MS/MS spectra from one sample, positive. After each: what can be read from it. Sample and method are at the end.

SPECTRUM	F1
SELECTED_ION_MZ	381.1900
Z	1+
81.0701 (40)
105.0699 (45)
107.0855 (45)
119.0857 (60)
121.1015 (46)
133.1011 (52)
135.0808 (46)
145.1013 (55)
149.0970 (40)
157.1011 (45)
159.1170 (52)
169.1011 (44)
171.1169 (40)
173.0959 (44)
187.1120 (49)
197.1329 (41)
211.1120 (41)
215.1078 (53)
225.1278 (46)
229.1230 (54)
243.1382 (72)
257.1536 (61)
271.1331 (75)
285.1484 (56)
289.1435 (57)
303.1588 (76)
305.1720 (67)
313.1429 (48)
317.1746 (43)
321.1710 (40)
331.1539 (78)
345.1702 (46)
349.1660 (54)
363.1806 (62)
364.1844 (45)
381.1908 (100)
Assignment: C20H29O7+; most likely C20H28O7 as [M+H]+. No structure assigned. Retention 471 s.
Peak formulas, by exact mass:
- 81.0701 C6H9+
- 105.0699 C8H9+
- 107.0855 C8H11+
- 119.0857 C9H11+
- 121.1015 C9H13+
- 133.1011 C10H13+
- 135.0808 C9H11O+
- 145.1013 C11H13+
- 149.0970 C10H13O+
- 157.1011 C12H13+
- 159.1170 C12H15+
- 169.1011 C13H13+
- 171.1169 C13H15+
- 173.0959 C12H13O+
- 187.1120 C13H15O+ (loss of C7H14O6)
- 197.1329 C15H17+ (loss of C5H12O7)
- 215.1078 C14H15O2+ (loss of C6H14O5)
- 229.1230 C15H17O2+ (loss of C5H12O5)
- 243.1382 C16H19O2+ (loss of C4H10O5)
- 257.1536 C17H21O2+ (loss of C3H8O5)
- 271.1331 C17H19O3+ (loss of C3H10O4)
- 285.1484 C18H21O3+ (loss of C2H8O4)
- 289.1435 C17H21O4+ (loss of C3H8O3)
- 303.1588 C18H23O4+ (loss of C2H6O3)
- 313.1429 C19H21O4+ (loss of CH8O3)
- 317.1746 C19H25O4+ (loss of CH2O2 + H2O)
- 321.1710 C18H25O5+ (loss of C2H4O2)
- 331.1539 C19H23O5+ (loss of CH6O2)
- 345.1702 C20H25O5+ (loss of 2 H2O)
- 349.1660 C19H25O6+ (loss of CH4O)
- 363.1806 C20H27O6+ (loss of H2O)
- 381.1908 C20H29O7+ precursor

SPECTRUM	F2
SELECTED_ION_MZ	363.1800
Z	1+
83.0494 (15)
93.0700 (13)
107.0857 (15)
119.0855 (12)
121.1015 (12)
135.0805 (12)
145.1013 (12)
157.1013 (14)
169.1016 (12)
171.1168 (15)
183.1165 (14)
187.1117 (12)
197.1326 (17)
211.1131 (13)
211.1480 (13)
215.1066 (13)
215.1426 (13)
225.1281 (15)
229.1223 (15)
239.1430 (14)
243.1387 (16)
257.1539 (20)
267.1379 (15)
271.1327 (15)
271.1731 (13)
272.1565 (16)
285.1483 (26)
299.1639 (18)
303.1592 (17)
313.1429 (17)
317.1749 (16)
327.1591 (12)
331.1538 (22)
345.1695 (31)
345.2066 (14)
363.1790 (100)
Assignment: The ion is C20H27O6+. Retention 472 s.
Peak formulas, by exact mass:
- 83.0494 C5H7O+
- 93.0700 C7H9+
- 107.0857 C8H11+
- 119.0855 C9H11+
- 121.1015 C9H13+
- 135.0805 C9H11O+
- 145.1013 C11H13+
- 157.1013 C12H13+
- 169.1016 C13H13+ (loss of C7H14O6)
- 171.1168 C13H15+ (loss of C7H12O6)
- 183.1165 C14H15+ (loss of C6H12O6)
- 187.1117 C13H15O+ (loss of C7H12O5)
- 197.1326 C15H17+ (loss of C5H10O6)
- 211.1480 C16H19+ (loss of C4H8O6)
- 215.1066 C14H15O2+ (loss of C6H12O4)
- 215.1426 C15H19O+ (loss of C5H8O5)
- 225.1281 C16H17O+ (loss of C4H10O5)
- 229.1223 C15H17O2+ (loss of C5H10O4)
- 239.1430 C17H19O+ (loss of C3H8O5)
- 243.1387 C16H19O2+ (loss of C4H8O4)
- 257.1539 C17H21O2+ (loss of C3H6O4)
- 267.1379 C18H19O2+ (loss of C2H8O4)
- 271.1327 C17H19O3+ (loss of C3H8O3)
- 285.1483 C18H21O3+ (loss of C2H6O3)
- 299.1639 C19H23O3+ (loss of CH2O2 + H2O)
- 303.1592 C18H23O4+ (loss of C2H4O2)
- 313.1429 C19H21O4+ (loss of CH6O2)
- 317.1749 C19H25O4+ (loss of CH2O2)
- 327.1591 C20H23O4+ (loss of 2 H2O)
- 331.1538 C19H23O5+ (loss of CH4O)
- 345.1695 C20H25O5+ (loss of H2O)
- 363.1790 C20H27O6+ precursor

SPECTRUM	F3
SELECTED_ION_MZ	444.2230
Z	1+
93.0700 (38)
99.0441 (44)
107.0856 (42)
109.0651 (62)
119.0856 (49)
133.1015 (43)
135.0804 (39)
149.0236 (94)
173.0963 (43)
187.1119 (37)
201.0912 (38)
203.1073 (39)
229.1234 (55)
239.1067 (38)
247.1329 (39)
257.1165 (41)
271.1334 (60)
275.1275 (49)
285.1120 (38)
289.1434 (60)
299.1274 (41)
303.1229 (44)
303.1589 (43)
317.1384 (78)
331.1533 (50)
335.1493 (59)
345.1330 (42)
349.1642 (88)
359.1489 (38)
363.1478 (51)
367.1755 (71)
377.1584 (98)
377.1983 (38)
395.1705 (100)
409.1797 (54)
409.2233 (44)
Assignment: C21H34NO9+; most likely C21H30O9 as [M+NH4]+. No structure assigned. Retention 473 s.
Peak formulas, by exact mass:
- 93.0700 C7H9+
- 99.0441 C5H7O2+
- 107.0856 C8H11+
- 109.0651 C7H9O+
- 119.0856 C9H11+
- 133.1015 C10H13+
- 135.0804 C9H11O+
- 149.0236 C8H5O3+
- 173.0963 C12H13O+
- 187.1119 C13H15O+
- 201.0912 C13H13O2+
- 203.1073 C13H15O2+
- 229.1234 C15H17O2+
- 239.1067 C16H15O2+
- 247.1329 C15H19O3+ (loss of C6H15NO6)
- 299.1274 C18H19O4+ (loss of C3H15NO5)
- 303.1589 C18H23O4+ (loss of C3H11NO5)
- 317.1384 C18H21O5+ (loss of C3H13NO4)
- 331.1533 C19H23O5+ (loss of C2H11NO4)
- 335.1493 C18H23O6+ (loss of C3H11NO3)
- 345.1330 C19H21O6+ (loss of C2H13NO3)
- 349.1642 C19H25O6+ (loss of C2H9NO3)
- 359.1489 C20H23O6+ (loss of CH11NO3)
- 367.1755 C19H27O7+ (loss of C2H7NO2)
- 377.1584 C20H25O7+ (loss of CH9NO2)
- 395.1705 C20H27O8+ (loss of CH7NO)

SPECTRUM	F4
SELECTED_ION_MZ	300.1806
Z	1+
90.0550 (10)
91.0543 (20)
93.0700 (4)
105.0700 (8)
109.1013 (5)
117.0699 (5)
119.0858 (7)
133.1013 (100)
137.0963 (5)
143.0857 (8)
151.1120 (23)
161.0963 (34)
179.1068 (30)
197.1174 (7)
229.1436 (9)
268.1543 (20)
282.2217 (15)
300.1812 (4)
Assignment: The ion is C15H26NO5+. Retention 474 s.
Peak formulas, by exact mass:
- 91.0543 C7H7+
- 93.0700 C7H9+
- 105.0700 C8H9+ (loss of C7H17NO5)
- 109.1013 C8H13+ (loss of C7H13NO5)
- 117.0699 C9H9+ (loss of C6H17NO5)
- 119.0858 C9H11+ (loss of C6H15NO5)
- 133.1013 C10H13+ (loss of C5H13NO5)
- 137.0963 C9H13O+ (loss of C6H13NO4)
- 143.0857 C11H11+ (loss of C4H15NO5)
- 151.1120 C10H15O+ (loss of C5H11NO4)
- 161.0963 C11H13O+ (loss of C4H13NO4)
- 179.1068 C11H15O2+ (loss of C4H11NO3)
- 197.1174 C11H17O3+ (loss of C4H9NO2)
- 229.1436 C12H21O4+ (loss of C3H5NO)
- 268.1543 C14H22NO4+ (loss of CH4O)
- 300.1812 C15H26NO5+ precursor

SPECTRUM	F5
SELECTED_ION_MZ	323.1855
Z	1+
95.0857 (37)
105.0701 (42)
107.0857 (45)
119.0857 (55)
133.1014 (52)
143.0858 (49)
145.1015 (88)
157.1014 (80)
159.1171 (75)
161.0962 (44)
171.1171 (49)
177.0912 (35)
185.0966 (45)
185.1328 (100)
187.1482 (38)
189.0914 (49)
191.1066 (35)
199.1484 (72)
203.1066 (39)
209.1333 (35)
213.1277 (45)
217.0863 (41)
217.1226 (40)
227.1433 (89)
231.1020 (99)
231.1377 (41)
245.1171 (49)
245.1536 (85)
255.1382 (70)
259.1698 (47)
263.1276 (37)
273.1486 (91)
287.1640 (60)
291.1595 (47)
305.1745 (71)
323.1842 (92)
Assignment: The ion is C18H27O5+. Retention 475 s.
Peak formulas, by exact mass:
- 95.0857 C7H11+
- 105.0701 C8H9+
- 107.0857 C8H11+
- 119.0857 C9H11+
- 133.1014 C10H13+ (loss of C8H14O5)
- 143.0858 C11H11+ (loss of C7H16O5)
- 145.1015 C11H13+ (loss of C7H14O5)
- 157.1014 C12H13+ (loss of C6H14O5)
- 159.1171 C12H15+ (loss of C6H12O5)
- 161.0962 C11H13O+ (loss of C7H14O4)
- 171.1171 C13H15+ (loss of C5H12O5)
- 177.0912 C11H13O2+ (loss of C7H14O3)
- 185.1328 C14H17+ (loss of C4H10O5)
- 187.1482 C14H19+ (loss of C4H8O5)
- 189.0914 C12H13O2+ (loss of C6H14O3)
- 191.1066 C12H15O2+ (loss of C6H12O3)
- 199.1484 C15H19+ (loss of C3H8O5)
- 203.1066 C13H15O2+ (loss of C5H12O3)
- 209.1333 C16H17+ (loss of C2H10O5)
- 213.1277 C15H17O+ (loss of C3H10O4)
- 217.1226 C14H17O2+ (loss of C4H10O3)
- 227.1433 C16H19O+ (loss of C2H8O4)
- 231.1377 C15H19O2+ (loss of C3H8O3)
- 245.1171 C15H17O3+ (loss of C3H10O2)
- 245.1536 C16H21O2+ (loss of C2H6O3)
- 255.1382 C17H19O2+ (loss of CH8O3)
- 259.1698 C17H23O2+ (loss of CH2O2 + H2O)
- 263.1276 C15H19O4+ (loss of C3H8O)
- 273.1486 C17H21O3+ (loss of CH6O2)
- 287.1640 C18H23O3+ (loss of 2 H2O)
- 291.1595 C17H23O4+ (loss of CH4O)
- 305.1745 C18H25O4+ (loss of H2O)
- 323.1842 C18H27O5+ precursor

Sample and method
Source given for the study: environmental samples
MS platform: Q Exactive
Sample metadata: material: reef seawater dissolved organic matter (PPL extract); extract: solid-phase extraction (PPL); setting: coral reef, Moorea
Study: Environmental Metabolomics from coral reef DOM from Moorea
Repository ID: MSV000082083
